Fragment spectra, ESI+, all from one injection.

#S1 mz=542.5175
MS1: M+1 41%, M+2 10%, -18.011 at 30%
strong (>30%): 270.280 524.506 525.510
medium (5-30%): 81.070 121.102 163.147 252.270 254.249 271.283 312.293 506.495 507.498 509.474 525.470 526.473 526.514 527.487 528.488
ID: Likely formula C33H67NO4 ([M+H]+, ion C33H68NO4+). Likely class: Sphingolipids. Eluted at 9.1 min.
Peaks:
524.506 C33H66NO3+
506.495 C33H64NO2+
270.280 C17H36NO+
254.249 C16H32NO+
252.270 C17H34N+
121.102 C9H13+
81.070 C6H9+

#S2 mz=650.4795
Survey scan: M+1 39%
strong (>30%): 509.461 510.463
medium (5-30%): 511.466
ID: [M+H]+ of PE 29:0, C34H68NO8P (rule-based lipid annotation). Eluted at 9.2 min.
Peaks:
509.461 C32H61O4+

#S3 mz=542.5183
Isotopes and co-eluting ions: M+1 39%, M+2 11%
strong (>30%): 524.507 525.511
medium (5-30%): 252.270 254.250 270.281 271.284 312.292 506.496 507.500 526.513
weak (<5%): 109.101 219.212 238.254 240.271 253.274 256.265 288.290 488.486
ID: Likely formula C33H67NO4 ([M+H]+, ion C33H68NO4+). Likely class: Sphingolipids. Eluted at 9.3 min.
Peaks:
524.507 C33H66NO3+
506.496 C33H64NO2+
312.292 C19H38NO2+
270.281 C17H36NO+
256.265 C16H34NO+
254.250 C16H32NO+
252.270 C17H34N+

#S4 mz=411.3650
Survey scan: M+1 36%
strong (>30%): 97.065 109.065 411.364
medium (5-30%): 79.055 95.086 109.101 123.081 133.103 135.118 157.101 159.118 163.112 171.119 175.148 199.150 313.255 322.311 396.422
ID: Likely formula C29H46O ([M+H]+, ion C29H47O+). Likely class: Steroids and steroid derivatives. Eluted at 9.1 min.
Peaks:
411.364 C29H47O+ (precursor)
313.255 C22H33O+
199.150 C15H19+
175.148 C13H19+
163.112 C11H15O+
159.118 C12H15+
157.101 C12H13+
135.118 C10H15+
133.103 C10H13+
123.081 C8H11O+
109.101 C8H13+
109.065 C7H9O+
97.065 C6H9O+
95.086 C7H11+
79.055 C6H7+
Chance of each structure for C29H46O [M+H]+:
0.21 Stigmasta-4,22-dien-3-one, CCC(C=CC(C)C1CCC2C3CCC4=CC(=O)CCC4(C)C3CCC12C)C(C)C
0.03 C=C(CCC(C)C1CCC2C3CCC4=CC(=O)CCC4(C)C3CCC12C)C(C)CC
0.76 other

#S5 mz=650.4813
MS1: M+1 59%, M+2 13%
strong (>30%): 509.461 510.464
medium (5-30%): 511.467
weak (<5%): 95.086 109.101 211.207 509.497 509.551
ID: Level 3: PE 29:0 | C34H68NO8P | [M+H]+. Sum composition; the individual chains are not resolved. Eluted at 9.3 min.
Peaks:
509.461 C32H61O4+

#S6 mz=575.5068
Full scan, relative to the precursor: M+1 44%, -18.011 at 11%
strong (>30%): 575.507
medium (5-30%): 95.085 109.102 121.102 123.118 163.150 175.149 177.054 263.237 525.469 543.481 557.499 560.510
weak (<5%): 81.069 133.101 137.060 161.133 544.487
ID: Tentative composition C37H67O4+. Eluted at 9.1 min.
Peaks:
575.507 C37H67O4+ (precursor)
544.487 C36H64O3+•
543.481 C36H63O3+
525.469 C36H61O2+
263.237 C18H31O+
177.054 C10H9O3+
175.149 C13H19+
161.133 C12H17+
137.060 C8H9O2+
133.101 C10H13+
123.118 C9H15+
121.102 C9H13+
109.102 C8H13+
95.085 C7H11+

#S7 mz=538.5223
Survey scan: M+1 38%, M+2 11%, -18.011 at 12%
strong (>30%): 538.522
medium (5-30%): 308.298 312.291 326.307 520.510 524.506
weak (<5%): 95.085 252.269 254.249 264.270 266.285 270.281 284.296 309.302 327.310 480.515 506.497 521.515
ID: Ion formula C34H68NO3+; adduct and structure open. Likely class: Sphingolipids. Eluted at 9.2 min.
Peaks:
538.522 C34H68NO3+ (precursor)
524.506 C33H66NO3+
520.510 C34H66NO2+
506.497 C33H64NO2+
480.515 C32H66NO+
326.307 C20H40NO2+
312.291 C19H38NO2+
308.298 C20H38NO+
284.296 C18H38NO+
270.281 C17H36NO+
266.285 C18H36N+
264.270 C18H34N+
254.249 C16H32NO+
252.269 C17H34N+
95.085 C7H11+

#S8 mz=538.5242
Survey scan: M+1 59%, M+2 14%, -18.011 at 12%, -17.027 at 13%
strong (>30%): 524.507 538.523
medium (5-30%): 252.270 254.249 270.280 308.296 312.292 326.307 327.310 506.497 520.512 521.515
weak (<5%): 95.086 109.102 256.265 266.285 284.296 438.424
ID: Ion formula C34H68NO3+; adduct and structure open. Likely class: Sphingolipids. Eluted at 9.3 min.
Peaks:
538.523 C34H68NO3+ (precursor)
524.507 C33H66NO3+
520.512 C34H66NO2+
506.497 C33H64NO2+
326.307 C20H40NO2+
312.292 C19H38NO2+
308.296 C20H38NO+
284.296 C18H38NO+
270.280 C17H36NO+
266.285 C18H36N+
254.249 C16H32NO+
252.270 C17H34N+
109.102 C8H13+
95.086 C7H11+

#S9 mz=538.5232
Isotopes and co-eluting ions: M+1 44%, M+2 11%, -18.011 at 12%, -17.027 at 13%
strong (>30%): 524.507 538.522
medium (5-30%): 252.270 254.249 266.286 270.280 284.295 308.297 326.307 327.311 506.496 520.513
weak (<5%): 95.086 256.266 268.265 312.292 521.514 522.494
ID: Ion formula C34H68NO3+; adduct and structure open. Likely class: Sphingolipids. Eluted at 9.3 min.
Peaks:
538.522 C34H68NO3+ (precursor)
524.507 C33H66NO3+
520.513 C34H66NO2+
506.496 C33H64NO2+
326.307 C20H40NO2+
312.292 C19H38NO2+
308.297 C20H38NO+
284.295 C18H38NO+
270.280 C17H36NO+
266.286 C18H36N+
256.266 C16H34NO+
254.249 C16H32NO+
252.270 C17H34N+
95.086 C7H11+

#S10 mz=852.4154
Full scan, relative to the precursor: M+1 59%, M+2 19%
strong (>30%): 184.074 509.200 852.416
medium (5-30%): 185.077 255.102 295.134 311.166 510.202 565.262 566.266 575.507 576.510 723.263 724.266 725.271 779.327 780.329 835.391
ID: Unassigned. Eluted at 9.0 min.

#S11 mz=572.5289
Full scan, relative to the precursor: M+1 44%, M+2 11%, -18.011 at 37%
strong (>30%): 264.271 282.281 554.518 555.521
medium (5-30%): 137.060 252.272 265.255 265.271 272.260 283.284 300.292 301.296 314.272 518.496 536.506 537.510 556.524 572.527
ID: Likely formula C34H69NO5 ([M+H]+, ion C34H70NO5+). Eluted at 9.3 min.
Peaks:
572.527 C34H70NO5+ (precursor)
554.518 C34H68NO4+
536.506 C34H66NO3+
518.496 C34H64NO2+
300.292 C18H38NO2+
282.281 C18H36NO+
272.260 C16H34NO2+
265.255 C18H33O+
264.271 C18H34N+
137.060 C8H9O2+

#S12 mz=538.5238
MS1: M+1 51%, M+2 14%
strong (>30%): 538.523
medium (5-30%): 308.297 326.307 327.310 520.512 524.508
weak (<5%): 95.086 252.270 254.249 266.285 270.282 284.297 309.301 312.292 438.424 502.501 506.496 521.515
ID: Ion formula C34H68NO3+; adduct and structure open. Likely class: Sphingolipids. Eluted at 9.3 min.
Peaks:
538.523 C34H68NO3+ (precursor)
524.508 C33H66NO3+
520.512 C34H66NO2+
506.496 C33H64NO2+
502.501 C34H64NO+
326.307 C20H40NO2+
312.292 C19H38NO2+
308.297 C20H38NO+
284.297 C18H38NO+
270.282 C17H36NO+
266.285 C18H36N+
254.249 C16H32NO+
252.270 C17H34N+
95.086 C7H11+

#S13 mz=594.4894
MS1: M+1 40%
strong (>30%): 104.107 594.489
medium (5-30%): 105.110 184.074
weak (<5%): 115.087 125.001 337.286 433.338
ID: Likely formula C32H68NO6P ([M+H]+, ion C32H69NO6P+). Likely class: Glycerophospholipids. Eluted at 9.2 min.
Peaks:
594.489 C32H69NO6P+ (precursor)
184.074 C5H15NO4P+
104.107 C5H14NO+

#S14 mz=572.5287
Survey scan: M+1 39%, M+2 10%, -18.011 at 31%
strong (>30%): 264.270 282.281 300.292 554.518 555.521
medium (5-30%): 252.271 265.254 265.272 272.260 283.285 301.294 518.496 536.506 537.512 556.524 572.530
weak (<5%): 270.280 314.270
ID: Likely formula C34H69NO5 ([M+H]+, ion C34H70NO5+). Eluted at 9.2 min.
Peaks:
572.530 C34H70NO5+ (precursor)
554.518 C34H68NO4+
536.506 C34H66NO3+
518.496 C34H64NO2+
314.270 C18H36NO3+
300.292 C18H38NO2+
282.281 C18H36NO+
272.260 C16H34NO2+
270.280 C17H36NO+
265.254 C18H33O+
264.270 C18H34N+
252.271 C17H34N+

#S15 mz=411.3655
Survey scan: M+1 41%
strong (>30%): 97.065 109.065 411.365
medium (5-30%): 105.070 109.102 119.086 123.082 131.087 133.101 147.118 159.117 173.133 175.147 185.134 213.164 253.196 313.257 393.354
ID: Likely formula C29H46O ([M+H]+, ion C29H47O+). Likely class: Steroids and steroid derivatives. Eluted at 9.0 min.
Peaks:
411.365 C29H47O+ (precursor)
393.354 C29H45+
253.196 C19H25+
213.164 C16H21+
185.134 C14H17+
173.133 C13H17+
159.117 C12H15+
147.118 C11H15+
133.101 C10H13+
119.086 C9H11+
109.102 C8H13+
109.065 C7H9O+
105.070 C8H9+
97.065 C6H9O+
Chance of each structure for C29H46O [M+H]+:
0.21 Stigmasta-4,22-dien-3-one, CCC(C=CC(C)C1CCC2C3CCC4=CC(=O)CCC4(C)C3CCC12C)C(C)C
0.03 C=C(CCC(C)C1CCC2C3CCC4=CC(=O)CCC4(C)C3CCC12C)C(C)CC
0.76 other

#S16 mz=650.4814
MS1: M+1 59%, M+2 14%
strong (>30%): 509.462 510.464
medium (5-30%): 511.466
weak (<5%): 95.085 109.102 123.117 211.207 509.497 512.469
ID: phosphatidylethanolamine; PE 29:0; C34H68NO8P; [M+H]+. Eluted at 9.2 min.
Peaks:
509.497 C33H65O3+
509.462 C32H61O4+

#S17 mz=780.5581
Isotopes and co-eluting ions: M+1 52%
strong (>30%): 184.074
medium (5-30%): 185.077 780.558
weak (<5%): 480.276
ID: Lipid: PC 36:5 (C44H78NO8P, [M+H]+). Eluted at 9.1 min.
Peaks:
780.558 C44H79NO8P+ (precursor)
184.074 C5H15NO4P+

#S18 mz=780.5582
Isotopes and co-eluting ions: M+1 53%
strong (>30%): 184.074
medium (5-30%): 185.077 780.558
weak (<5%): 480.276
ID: Level 3: PC 36:5 | C44H78NO8P | [M+H]+. Eluted at 9.2 min.
Peaks:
780.558 C44H79NO8P+ (precursor)
480.276 C22H43NO8P+
184.074 C5H15NO4P+

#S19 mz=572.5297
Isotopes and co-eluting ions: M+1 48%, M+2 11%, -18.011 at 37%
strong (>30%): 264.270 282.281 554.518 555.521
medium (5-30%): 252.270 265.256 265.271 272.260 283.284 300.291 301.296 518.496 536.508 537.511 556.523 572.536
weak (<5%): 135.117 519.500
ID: Likely formula C34H69NO5 ([M+H]+, ion C34H70NO5+). Eluted at 9.3 min.
Peaks:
554.518 C34H68NO4+
536.508 C34H66NO3+
518.496 C34H64NO2+
300.291 C18H38NO2+
282.281 C18H36NO+
272.260 C16H34NO2+
264.270 C18H34N+
252.270 C17H34N+

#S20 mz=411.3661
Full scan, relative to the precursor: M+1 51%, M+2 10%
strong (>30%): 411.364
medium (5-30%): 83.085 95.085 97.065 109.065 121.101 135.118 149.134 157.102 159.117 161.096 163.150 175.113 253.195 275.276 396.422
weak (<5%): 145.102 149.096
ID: Likely formula C29H46O ([M+H]+, ion C29H47O+). Likely class: Steroids and steroid derivatives. Eluted at 9.2 min.
Peaks:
411.364 C29H47O+ (precursor)
275.276 C20H35+
253.195 C19H25+
175.113 C12H15O+
161.096 C11H13O+
159.117 C12H15+
157.102 C12H13+
149.134 C11H17+
149.096 C10H13O+
145.102 C11H13+
135.118 C10H15+
121.101 C9H13+
109.065 C7H9O+
97.065 C6H9O+
95.085 C7H11+
83.085 C6H11+
Chance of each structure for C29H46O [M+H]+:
0.49 Stigmasta-4,22-dien-3-one, CCC(C=CC(C)C1CCC2C3CCC4=CC(=O)CCC4(C)C3CCC12C)C(C)C
0.51 other

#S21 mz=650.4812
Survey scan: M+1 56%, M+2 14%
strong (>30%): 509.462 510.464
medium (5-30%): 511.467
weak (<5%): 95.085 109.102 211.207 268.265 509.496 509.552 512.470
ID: [M+H]+ of PE 29:0, C34H68NO8P (rule-based lipid annotation). Eluted at 9.2 min.
Peaks:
509.496 C33H65O3+
509.462 C32H61O4+

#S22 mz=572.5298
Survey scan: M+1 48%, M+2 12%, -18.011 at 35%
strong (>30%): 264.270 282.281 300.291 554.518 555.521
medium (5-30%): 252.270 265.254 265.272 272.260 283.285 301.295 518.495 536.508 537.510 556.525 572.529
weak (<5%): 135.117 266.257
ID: Likely formula C34H69NO5 ([M+H]+, ion C34H70NO5+). Eluted at 9.3 min.
Peaks:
572.529 C34H70NO5+ (precursor)
554.518 C34H68NO4+
536.508 C34H66NO3+
518.495 C34H64NO2+
300.291 C18H38NO2+
282.281 C18H36NO+
272.260 C16H34NO2+
265.254 C18H33O+
264.270 C18H34N+
252.270 C17H34N+

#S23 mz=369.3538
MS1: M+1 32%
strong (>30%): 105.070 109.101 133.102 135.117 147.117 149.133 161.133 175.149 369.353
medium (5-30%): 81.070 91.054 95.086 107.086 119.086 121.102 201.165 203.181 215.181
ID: Ion formula C27H45+; adduct and structure open. Likely class: Steroids and steroid derivatives. Eluted at 9.3 min.
Peaks:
369.353 C27H45+ (precursor)
215.181 C16H23+
203.181 C15H23+
201.165 C15H21+
175.149 C13H19+
161.133 C12H17+
149.133 C11H17+
147.117 C11H15+
135.117 C10H15+
133.102 C10H13+
121.102 C9H13+
119.086 C9H11+
109.101 C8H13+
107.086 C8H11+
105.070 C8H9+
95.086 C7H11+
91.054 C7H7+
81.070 C6H9+

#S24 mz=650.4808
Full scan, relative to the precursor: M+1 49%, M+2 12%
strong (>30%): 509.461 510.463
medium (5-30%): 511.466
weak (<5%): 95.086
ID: PE 29:0, C34H68NO8P, [M+H]+; phosphatidylethanolamine by its class-specific fragments. Eluted at 9.3 min.
Peaks:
509.461 C32H61O4+

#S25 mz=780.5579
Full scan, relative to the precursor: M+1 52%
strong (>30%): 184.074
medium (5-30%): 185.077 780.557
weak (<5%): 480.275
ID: phosphatidylcholine; PC 36:5; C44H78NO8P; [M+H]+. Eluted at 9.2 min.
Peaks:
780.557 C44H79NO8P+ (precursor)
480.275 C22H43NO8P+
184.074 C5H15NO4P+

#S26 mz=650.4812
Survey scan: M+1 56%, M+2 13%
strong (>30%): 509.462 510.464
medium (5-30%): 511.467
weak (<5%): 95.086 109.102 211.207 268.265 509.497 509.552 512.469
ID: phosphatidylethanolamine; PE 29:0; C34H68NO8P; [M+H]+. Eluted at 9.3 min.
Peaks:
509.497 C33H65O3+
509.462 C32H61O4+

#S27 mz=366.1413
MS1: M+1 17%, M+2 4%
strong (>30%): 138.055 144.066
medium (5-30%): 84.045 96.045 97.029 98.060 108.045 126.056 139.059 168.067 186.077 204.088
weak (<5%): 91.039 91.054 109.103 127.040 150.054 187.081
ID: Level 2: Glycan Lacto-N-biose | C14H25NO11 | [M+H-H2O]+ | CC(=O)NC1C(O)OC(CO)C(O)C1OC1OC(CO)C(O)C(O)C1O No standard was run, so an isomer is possible. (Organooxygen compounds). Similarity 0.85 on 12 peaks. Eluted at 9.1 min.
Peaks:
204.088 C8H14NO5+
186.077 C8H12NO4+
168.067 C8H10NO3+
144.066 C6H10NO3+
138.055 C7H8NO2+
127.040 C6H7O3+
126.056 C6H8NO2+
98.060 C5H8NO+
97.029 C5H5O2+
96.045 C5H6NO+
91.039 C3H7O3+
84.045 C4H6NO+

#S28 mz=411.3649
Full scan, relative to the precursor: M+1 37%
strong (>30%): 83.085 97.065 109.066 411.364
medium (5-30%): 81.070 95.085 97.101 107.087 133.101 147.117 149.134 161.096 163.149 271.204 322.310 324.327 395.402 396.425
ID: Ion formula C29H47O+; adduct and structure open. Likely class: Steroids and steroid derivatives. Eluted at 9.2 min.
Peaks:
411.364 C29H47O+ (precursor)
163.149 C12H19+
161.096 C11H13O+
149.134 C11H17+
147.117 C11H15+
133.101 C10H13+
109.066 C7H9O+
97.101 C7H13+
97.065 C6H9O+
95.085 C7H11+
83.085 C6H11+
81.070 C6H9+

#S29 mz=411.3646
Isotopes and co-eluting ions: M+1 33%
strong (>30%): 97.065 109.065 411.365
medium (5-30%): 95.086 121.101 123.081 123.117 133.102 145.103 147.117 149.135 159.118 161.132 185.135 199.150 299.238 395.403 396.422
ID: Likely formula C29H46O ([M+H]+, ion C29H47O+). Likely class: Steroids and steroid derivatives. Eluted at 9.1 min.
Peaks:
411.365 C29H47O+ (precursor)
299.238 C21H31O+
199.150 C15H19+
159.118 C12H15+
147.117 C11H15+
133.102 C10H13+
123.117 C9H15+
123.081 C8H11O+
121.101 C9H13+
109.065 C7H9O+
97.065 C6H9O+
95.086 C7H11+
Chance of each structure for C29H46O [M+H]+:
0.21 Stigmasta-4,22-dien-3-one, CCC(C=CC(C)C1CCC2C3CCC4=CC(=O)CCC4(C)C3CCC12C)C(C)C
0.03 C=C(CCC(C)C1CCC2C3CCC4=CC(=O)CCC4(C)C3CCC12C)C(C)CC
0.76 other

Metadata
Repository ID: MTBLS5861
